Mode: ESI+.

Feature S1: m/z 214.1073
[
    214.1066|100 <precursor>
    197.0908|7
    196.0964|57 <C10H14NO3+ (loss of H2O)>
    178.0862|22 <C10H12NO2+ (loss of 2 H2O)>
    168.1017|35 <C9H14NO2+ (loss of CH2O2)>
    168.0648|10 <C8H10NO3+ (loss of C2H6O)>
    150.0913|21 <C9H12NO+ (loss of CH2O2 + H2O)>
    142.0865|9 <C7H12NO2+ (loss of C3H4O2)>
    136.0755|17 <C8H10NO+ (loss of C2H6O3)>
    123.0916|13
    114.0549|13 <C5H8NO2+>
    112.0756|10 <C6H10NO+>
    101.0598|15 <C5H9O2+>
    100.0756|18 <C5H10NO+>
    97.0284|17 <C5H5O2+>
    96.0443|10 <C5H6NO+>
    84.0809|45 <C5H10N+>
    82.0653|10 <C5H8N+>
    81.0336|14 <C5H5O+>
    72.0810|15 <C4H10N+>
    70.0654|18 <C4H8N+>
    55.0547|10 <C4H7+>
]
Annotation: Composition C10H16NO4+; not identified further. RT = 0.3 min

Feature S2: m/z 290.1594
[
    290.1602|89 <precursor>
    272.1118|3
    231.0859|16 <C10H15O6+ (loss of C3H9N)>
    213.0757|29 <C10H13O5+ (loss of C3H11NO)>
    147.0653|14
    144.1024|6 <C7H14NO2+>
    129.0545|31 <C6H9O3+>
    111.0440|51 <C6H7O2+>
    101.0596|18 <C5H9O2+>
    86.0965|4
    85.0285|100 <C4H5O2+>
    84.0810|7
    83.0496|5 <C5H7O+>
    72.0813|4
    70.0654|7
    60.0812|23 <C3H10N+>
    55.0548|5 <C4H7+>
]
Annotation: Lipid CAR 6:1;O2 (C13H23NO6, [M+H]+), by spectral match. Belongs to acylcarnitine. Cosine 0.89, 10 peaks. RT = 0.5 min

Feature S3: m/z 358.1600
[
    358.1597|100 <precursor>
    340.1533|7
    245.1126|81 <C10H17N2O5+>
    227.1030|24 <C10H15N2O4+>
    197.0383|10
    156.0761|9 <C6H10N3O2+>
    151.0500|47 <C7H7N2O2+>
    142.0501|7 <C6H8NO3+>
    132.0655|29 <C5H10NO3+>
    130.0862|8 <C6H12NO2+>
    129.1023|8 <C6H13N2O+>
    116.0708|12 <C5H10NO2+>
    114.0662|30 <C4H8N3O+>
    114.0548|34 <C5H8NO2+>
    110.0710|20 <C5H8N3+>
    86.0962|36 <C5H12N+>
    86.0601|83 <C4H8NO+>
    84.0808|52 <C5H10N+>
    81.0337|22 <C5H5O+>
    72.0809|10 <C4H10N+>
    71.0690|7
    70.0653|62 <C4H8N+>
]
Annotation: Likely formula C15H23N3O7 ([M+H]+, ion C15H24N3O7+). Likely class: Carboxylic acids and derivatives. RT = 0.4 min.
Ranked candidates for C15H23N3O7 [M+H]+: O=C(O)C1CC(O)CN1C(=O)C1CC(O)CN1C(=O)C1CC(O)CN1, p=22%; CCC(=O)NCC(=O)N1CC(O)CC1C(=O)N1CC(O)CC1C(=O)O (in silico), p=4%; something else, p=74%

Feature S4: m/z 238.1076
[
    238.1068|38 <precursor>
    222.0766|8 <C11H12NO4+ (loss of CH4)>
    221.0925|8
    220.0972|3
    219.1135|3
    194.0807|17 <C10H12NO3+ (loss of C2H4O)>
    193.1063|3
    192.1018|100 <C11H14NO2+ (loss of CH2O2)>
    192.0648|8 <C10H10NO3+ (loss of C2H6O)>
    178.0861|50 <C10H12NO2+ (loss of C2H4O2)>
    174.0911|17 <C11H12NO+ (loss of CH2O2 + H2O)>
    152.0711|3
    150.0915|3
    146.0966|7 <C10H12N+ (loss of C2H4O4)>
    138.0529|4
    132.0807|100 <C9H10N+>
    84.0810|9 <C5H10N+>
    72.0809|4
    58.0656|8 <C3H8N+>
]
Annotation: Likely formula C12H15NO4 ([M+H]+, ion C12H16NO4+). Likely class: Carboxylic acids and derivatives. RT = 0.6 min.
Ranked candidates for C12H15NO4 [M+H]+: 2-(2-carboxyethylamino)-3-phenylpropanoic acid, O=C(O)CCNC(Cc1ccccc1)C(=O)O (in silico), p=22%; something else, p=78%

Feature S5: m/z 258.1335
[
    258.1341|50 <precursor>
    240.0872|10
    213.1233|57
    212.1286|31 <C11H18NO3+ (loss of CH2O2)>
    210.1124|100 <C11H16NO3+ (loss of CH4O2)>
    195.1131|10
    194.0813|16 <C10H12NO3+ (loss of C2H8O2)>
    168.1022|12 <C9H14NO2+ (loss of C3H6O3)>
    164.1071|81 <C10H14NO+ (loss of C2H6O4)>
    143.0575|16
    130.0498|12 <C5H8NO3+>
    112.0394|18 <C5H6NO2+>
    110.0714|10
    108.0444|11 <C6H6NO+>
    104.1070|19 <C5H14NO+>
    97.0284|28 <C5H5O2+>
    96.0444|15 <C5H6NO+>
    86.0964|26 <C5H12N+>
    84.0809|95 <C5H10N+>
    84.0444|31 <C4H6NO+>
    81.0336|30 <C5H5O+>
    70.0654|31 <C4H8N+>
]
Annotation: Composition C12H20NO5+; not identified further. Likely class: Carboxylic acids and derivatives. RT = 0.4 min

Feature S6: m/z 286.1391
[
    286.1399|24 <precursor>
    196.1085|3
    185.0919|100 <C8H13N2O3+>
    168.1130|4
    154.0838|14
    141.1020|3
    124.0756|4
    114.0549|6 <C5H8NO2+>
    70.0653|5 <C4H8N+>
]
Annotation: Composition C12H20N3O5+; not identified further. Likely class: Carboxylic acids and derivatives. RT = 0.3 min

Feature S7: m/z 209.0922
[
    209.0922|50 <precursor>
    192.0653|4
    181.0970|62 <C9H13N2O2+ (loss of CO)>
    181.0354|4
    177.0545|5
    164.1069|7
    164.0822|4
    164.0703|4
    149.0598|4 <C9H9O2+ (loss of CH4N2O)>
    123.0916|3
    112.0390|3
    110.0599|6 <C6H8NO+ (loss of C4H5NO2)>
    101.0596|4
    87.0442|6 <C4H7O2+>
    84.0807|6 <C5H10N+>
    84.0445|32 <C4H6NO+>
    70.0654|100 <C4H8N+>
    55.0547|3
]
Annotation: Composition C10H13N2O3+; not identified further. RT = 0.5 min.
Ranked candidates: 1,7-diazatricyclo[7.3.0.03,7]dodecane-2,6,8-trione, O=C1C2CCC(=O)N2C(=O)C2CCCN12 as [M+H]+, p=24%; Cyclo(Pro-Glu), O=C(O)CCC1NC(=O)C2CCCN2C1=O as [M+H-H2O]+, p=6%; PyroGlu-Pro, O=C1CCC(C(=O)N2CCCC2C(=O)O)N1 as [M+H-H2O]+, p=3%; something else, p=67%

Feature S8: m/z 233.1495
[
    215.1397|4 <C10H19N2O3+ (loss of H2O)>
    187.1441|13 <C9H19N2O2+ (loss of CH2O2)>
    174.0838|3
    173.0810|6 <C8H13O4+ (loss of C2H8N2)>
    132.1018|27 <C6H14NO2+>
    132.0808|4 <C9H10N+>
    86.0965|24 <C5H12N+>
    86.0318|11
    85.0285|58 <C4H5O2+>
    84.0445|4
    74.0603|100 <C3H8NO+>
    60.0812|8 <C3H10N+>
    56.0500|9 <C3H6N+>
]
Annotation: Likely formula C10H20N2O4 ([M+H]+, ion C10H21N2O4+). Likely class: Carboxylic acids and derivatives. RT = 0.6 min

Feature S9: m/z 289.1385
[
    289.1388|100 <precursor>
    272.1122|5 <C12H18NO6+ (loss of NH3)>
    271.1284|25 <C12H19N2O5+ (loss of H2O)>
    254.1018|7 <C12H16NO5+ (loss of H2O + NH3)>
    253.1177|10 <C12H17N2O4+ (loss of 2 H2O)>
    235.1073|10 <C12H15N2O3+ (loss of 3 H2O)>
    217.0972|14 <C12H13N2O2+ (loss of H8O4)>
    211.1073|6 <C10H15N2O3+ (loss of C2H6O3)>
    199.1073|5 <C9H15N2O3+ (loss of C3H6O3)>
    193.0967|6 <C10H13N2O2+ (loss of C2H8O4)>
    189.1024|7 <C11H13N2O+>
    181.0971|5 <C9H13N2O2+>
    175.1189|15
    175.0864|15 <C10H11N2O+>
    158.0809|7 <C7H12NO3+>
    147.0913|4 <C9H11N2+>
    116.0706|6 <C5H10NO2+>
    100.0757|12 <C5H10NO+>
    86.0965|5 <C5H12N+>
    84.0809|11 <C5H10N+>
    70.0654|26 <C4H8N+>
    60.0561|6
]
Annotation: Likely formula C12H20N2O6 ([M+H]+, ion C12H21N2O6+). Likely class: Diazines. RT = 0.4 min.
Ranked candidates for C12H20N2O6 [M+H]+: 4-[6-(2,3,4-trihydroxybutyl)pyrazin-2-yl]butane-1,2,3-triol, OCC(O)C(O)Cc1cncc(CC(O)C(O)CO)n1, p=10%; 4-[5-(2,3,4-trihydroxybutyl)pyrazin-2-yl]butane-1,2,3-triol, OCC(O)C(O)Cc1cnc(CC(O)C(O)CO)cn1 (in silico), p=5%; 1-[5-(3,4-dihydroxybutyl)pyrazin-2-yl]butane-1,2,3,4-tetrol, OCC(O)CCc1cnc(C(O)C(O)C(O)CO)cn1, p=5%; OCC(O)CC(O)c1cnc(CC(O)C(O)CO)cn1, p=4%; something else, p=76%

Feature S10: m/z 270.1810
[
    270.1808|100 <precursor>
    253.1177|2
    225.1596|3 <C12H21N2O2+ (loss of CH3NO)>
    224.1758|38 <C12H22N3O+ (loss of CH2O2)>
    224.1277|5
    209.1646|3 <C12H21N2O+ (loss of CH3NO2)>
    156.0767|21 <C6H10N3O2+>
    140.0706|3
    127.0862|2
    112.0870|7 <C5H10N3+>
    110.0712|77 <C5H8N3+>
    95.0604|11 <C5H7N2+>
    84.0809|5 <C5H10N+>
    83.0604|3 <C4H7N2+>
    70.0654|6 <C4H8N+>
    55.0547|4 <C4H7+>
]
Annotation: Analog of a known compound (CCCCCCCCC(=O)NC(Cc1c[nH]cn1)C(=O)O); mass difference -26.0157, -C2H2. Likely C13H23N3O3, observed as [M+H]+. Reads as C2H2 fewer. The scaffold is a hypothesis. RT = 0.5 min

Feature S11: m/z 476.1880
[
    342.3947|4
    301.1396|13 <C13H21N2O6+>
    291.1171|4
    259.0927|4
    229.1176|4
    186.0761|8 <C8H12NO4+>
    168.0658|22 <C8H10NO3+>
    148.0604|97 <C5H10NO4+>
    144.0655|32 <C6H10NO3+>
    138.0550|100 <C7H8NO2+>
    130.0499|17 <C5H8NO3+>
    129.1015|11 <C6H13N2O+>
    126.0550|68 <C6H8NO2+>
    116.0706|14 <C5H10NO2+>
    110.0717|4
    102.0549|22 <C4H8NO2+>
    96.0439|5
    86.0965|20
    84.0809|14 <C5H10N+>
    84.0445|42
    72.0809|9
    70.0655|8
]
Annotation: Level 3: C19H29N3O11 | [M+H]+ | (anNAM)-Ae or isomer | C(=O)(O)C(CCC(=O)O)NC(=O)C(C)NC(=O)C(C)OC1C(O)C2COC(O2)C1NC(C)=O. Compound class: Carboxylic acids and derivatives. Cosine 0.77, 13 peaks. RT = 0.5 min

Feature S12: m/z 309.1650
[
    309.1671|26 <precursor>
    292.1018|8
    291.1546|14 <C12H23N2O6+ (loss of H2O)>
    273.1439|24 <C12H21N2O5+ (loss of 2 H2O)>
    273.0538|10
    226.0709|9
    225.1232|55 <C11H17N2O3+ (loss of CH8O4)>
    208.0603|4
    180.1015|9 <C10H14NO2+>
    159.1128|19 <C7H15N2O2+>
    147.1124|7 <C6H15N2O2+>
    142.0863|12
    130.0862|54 <C6H12NO2+>
    130.0498|4
    128.0705|58 <C6H10NO2+>
    110.0599|8 <C6H8NO+>
    102.0912|4
    98.0964|11 <C6H12N+>
    96.0443|8 <C5H6NO+>
    84.0808|100 <C5H10N+>
    82.0652|6 <C5H8N+>
    81.0335|11 <C5H5O+>
]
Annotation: Tentative: fructosyl-lysine (C12H24N2O7, [M+H]+), C(O)(CO)C(O)C(O)C(=O)CNCCCCC(N)C(=O)O, or a close isomer. Class: Organic acids and derivatives / Carboxylic acids and derivatives. RT = 0.3 min

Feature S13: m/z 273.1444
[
    273.1442|100 <precursor>
    256.0912|3
    255.1340|14 <C12H19N2O4+ (loss of H2O)>
    237.1240|5 <C12H17N2O3+ (loss of 2 H2O)>
    228.0976|3
    227.1382|25 <C11H19N2O3+ (loss of CH2O2)>
    209.1284|13 <C11H17N2O2+ (loss of CH2O2 + H2O)>
    175.1186|5
    140.0164|3
    130.0857|5 <C6H12NO2+>
    129.1016|3 <C6H13N2O+>
    128.1069|4 <C7H14NO+>
    128.0706|4 <C6H10NO2+>
    120.0811|4 <C8H10N+>
    116.0706|11 <C5H10NO2+>
    114.0662|4
    88.0390|5 <C3H6NO2+>
    86.0965|4 <C5H12N+>
    84.0810|24 <C5H10N+>
    82.0652|4 <C5H8N+>
    71.0494|15 <C4H7O+>
    70.0654|40 <C4H8N+>
]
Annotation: Likely formula C12H20N2O5 ([M+H]+, ion C12H21N2O5+). Likely class: Carboxylic acids and derivatives. RT = 0.5 min

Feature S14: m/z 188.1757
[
    188.1756|86 <precursor>
    172.1531|4
    171.1491|92 <C9H19N2O+ (loss of NH3)>
    170.1172|3
    170.0633|31
    142.0861|3
    131.1180|8 <C6H15N2O+ from *NCCCCNC(C)=O>
    130.0862|6
    128.0704|4
    117.1022|12 <C5H13N2O+ (loss of C4H9N)>
    114.0913|36 <C6H12NO+ from *CCCCNC(C)=O>
    112.1120|12 <C7H14N+ (loss of C2H8N2O)>
    100.0756|91 <C5H10NO+ from *CCCNC(C)=O>
    86.0600|3
    84.0809|10 <C5H10N+>
    72.0810|100 <C4H10N+>
    72.0446|5 <C3H6NO+>
    60.0811|3
    58.0656|15 <C3H8N+>
]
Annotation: C9H21N3O, seen as [M+H]+; assigned to N8-Acetylspermidine, CC(=O)NCCCCNCCCN. Likely class: Carboximidic acids and derivatives. RT = 0.2 min.
Ranked candidates for C9H21N3O [M+H]+: N8-Acetylspermidine, CC(=O)NCCCCNCCCN, p=93%; something else, p=7%

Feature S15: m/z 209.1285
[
    209.1283|100 <precursor>
    192.0649|6
    182.0809|9
    182.0195|6
    181.0970|33 <C9H13N2O2+ (loss of C2H4)>
    181.0352|6
    177.0548|13
    164.0820|40
    164.0701|6 <C9H10NO2+ (loss of C2H7N)>
    150.0548|6 <C8H8NO2+ (loss of C3H9N)>
    149.0592|7 <C9H9O2+ (loss of C2H8N2)>
    137.1070|6 <C8H13N2+ (loss of C3H4O2)>
    137.0462|8 <C7H7NO2+•>
    123.0916|30 <C7H11N2+ (loss of C4H6O2)>
    121.0645|9 <C8H9O+ (loss of C3H8N2O)>
    109.0760|16 <C6H9N2+>
    101.0598|14 <C5H9O2+>
    87.0442|40 <C4H7O2+>
    84.0809|10 <C5H10N+>
    84.0446|20 <C4H6NO+>
    70.0654|59 <C4H8N+>
    55.0546|7 <C4H7+>
]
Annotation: Composition C11H17N2O2+; not identified further. RT = 0.4 min

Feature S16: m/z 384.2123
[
    384.2134|100 <precursor>
    339.1895|12
    338.2071|6 <C17H28N3O4+ (loss of CH2O2)>
    321.1800|29 <C17H25N2O4+ (loss of CH5NO2)>
    320.1944|3
    275.1750|14 <C16H23N2O2+>
    255.1345|7 <C12H19N2O4+>
    237.1227|1 <C12H17N2O3+>
    218.0805|1
    209.1281|3 <C11H17N2O2+>
    191.1180|6 <C11H15N2O+>
    156.0766|3 <C6H10N3O2+>
    136.0758|2 <C8H10NO+>
    130.0865|5 <C6H12NO2+>
    116.0703|4 <C5H10NO2+>
    110.0713|9 <C5H8N3+>
    102.0547|1 <C4H8NO2+>
    86.0965|2 <C5H12N+>
    85.0649|2 <C5H9O+>
    84.0808|16 <C5H10N+>
    81.0336|1 <C5H5O+>
    70.0655|9 <C4H8N+>
]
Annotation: Likely formula C18H29N3O6 ([M+H]+, ion C18H30N3O6+). Likely class: Carboxylic acids and derivatives. RT = 0.4 min

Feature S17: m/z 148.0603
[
    148.0601|8 <precursor>
    130.0498|11 <C5H8NO3+ (loss of H2O)>
    102.0549|14 <C4H8NO2+ (loss of CH2O2)>
    88.0393|100 <C3H6NO2+ (loss of C2H4O2)>
    84.0809|5
    84.0445|53 <C4H6NO+ (loss of CH2O2 + H2O)>
    60.0812|6 <C3H10N+ (loss of C2O4)>
]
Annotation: Composition C5H10NO4+; not identified further. Likely class: Carboxylic acids and derivatives. RT = 0.4 min

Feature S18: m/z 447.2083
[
    447.2090|4 <precursor>
    358.1594|7 <C15H24N3O7+ (loss of C3H7NO2)>
    334.1221|7
    316.1126|3
    245.0764|18 <C9H13N2O6+>
    229.1183|26 <C10H17N2O4+>
    219.0975|13 <C8H15N2O5+>
    217.0821|23 <C8H13N2O5+>
    201.1233|11 <C9H17N2O3+>
    201.0869|59 <C8H13N2O4+>
    183.1127|15 <C9H15N2O2+>
    181.0609|9 <C8H9N2O3+>
    155.0812|7 <C7H11N2O2+>
    148.0600|7 <C5H10NO4+>
    130.0495|4
    110.0713|4 <C5H8N3+>
    102.0551|16 <C4H8NO2+>
    90.0549|16 <C3H8NO2+>
    86.0964|100 <C5H12N+>
    84.0808|8 <C5H10N+>
    84.0446|10 <C4H6NO+>
    70.0653|7 <C4H8N+>
]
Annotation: Likely formula C18H30N4O9 ([M+H]+, ion C18H31N4O9+). Likely class: Polypeptides. RT = 0.5 min.
Ranked candidates for C18H30N4O9 [M+H]+: CCC(C)C(N)C(=O)NC(CC(=O)O)C(=O)NC(CCC(=O)O)C(=O)NC(C)C(=O)O (in silico), p=15%; something else, p=85%

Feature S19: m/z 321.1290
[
    321.1283|44 <precursor>
    303.1182|23 <C12H19N2O7+ (loss of H2O)>
    257.1130|8 <C11H17N2O5+ (loss of CH2O2 + H2O)>
    240.0863|12 <C11H14NO5+ (loss of CH7NO3)>
    237.1595|10
    212.0915|11 <C10H14NO4+>
    202.0711|22 <C8H12NO5+>
    184.0599|10 <C8H10NO4+>
    178.0709|35 <C6H12NO5+>
    158.0812|56 <C7H12NO3+>
    157.0976|12 <C7H13N2O2+>
    147.1126|30 <C6H15N2O2+>
    140.0703|16 <C7H10NO2+>
    132.0653|10 <C5H10NO3+>
    130.0862|51 <C6H12NO2+>
    116.0708|10 <C5H10NO2+>
    114.0549|23 <C5H8NO2+>
    112.0758|13 <C6H10NO+>
    98.0601|10 <C5H8NO+>
    86.0600|14 <C4H8NO+>
    84.0808|100 <C5H10N+>
    70.0653|12 <C4H8N+>
]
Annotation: Likely formula C12H20N2O8 ([M+H]+, ion C12H21N2O8+). Likely class: Carboxylic acids and derivatives. RT = 0.3 min.
Ranked candidates for C12H20N2O8 [M+H]+: Mugineic acid, O=C(O)C(O)CCNC(C(=O)O)C(O)CN1CCC1C(=O)O, p=14%; something else, p=86%

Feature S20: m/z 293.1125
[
    293.1130|100 <precursor>
    247.1455|13
    247.1078|40 <C13H15N2O3+ (loss of CH2O2)>
    213.1240|6
    204.1033|5
    201.1022|16 <C12H13N2O+ (loss of C2H4O4)>
    163.0867|8 <C9H11N2O+>
    150.0915|5 <C9H12NO+>
    136.0751|6 <C8H10NO+>
    130.0865|14 <C6H12NO2+>
    129.1020|6 <C6H13N2O+>
    122.0967|5 <C8H12N+>
    110.0709|5
    91.0546|5 <C7H7+>
    87.0440|5 <C4H7O2+>
    86.0964|8 <C5H12N+>
    84.0810|48 <C5H10N+>
    84.0445|8 <C4H6NO+>
    83.0605|6 <C4H7N2+>
    72.0811|6 <C4H10N+>
    70.0654|25 <C4H8N+>
    69.0340|6 <C4H5O+>
]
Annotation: Likely formula C14H16N2O5 ([M+H]+, ion C14H17N2O5+). Likely class: Carboxylic acids and derivatives. RT = 0.6 min

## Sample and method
Sample origin: Mus musculus
Instrument: Q Exactive
Run details: setting: normal light:dark cycle; time: day 48; method: C18 reverse phase, positive mode, Q Exactive; treatment: heat-killed Mycobacterium vaccae immunization (vs vehicle); strain: C57BL/6N; social defeat: SHC; material: feces; latitude and longitude as deposited: 40.10 N, 107.25 W
Title: ONR Primary - Stool
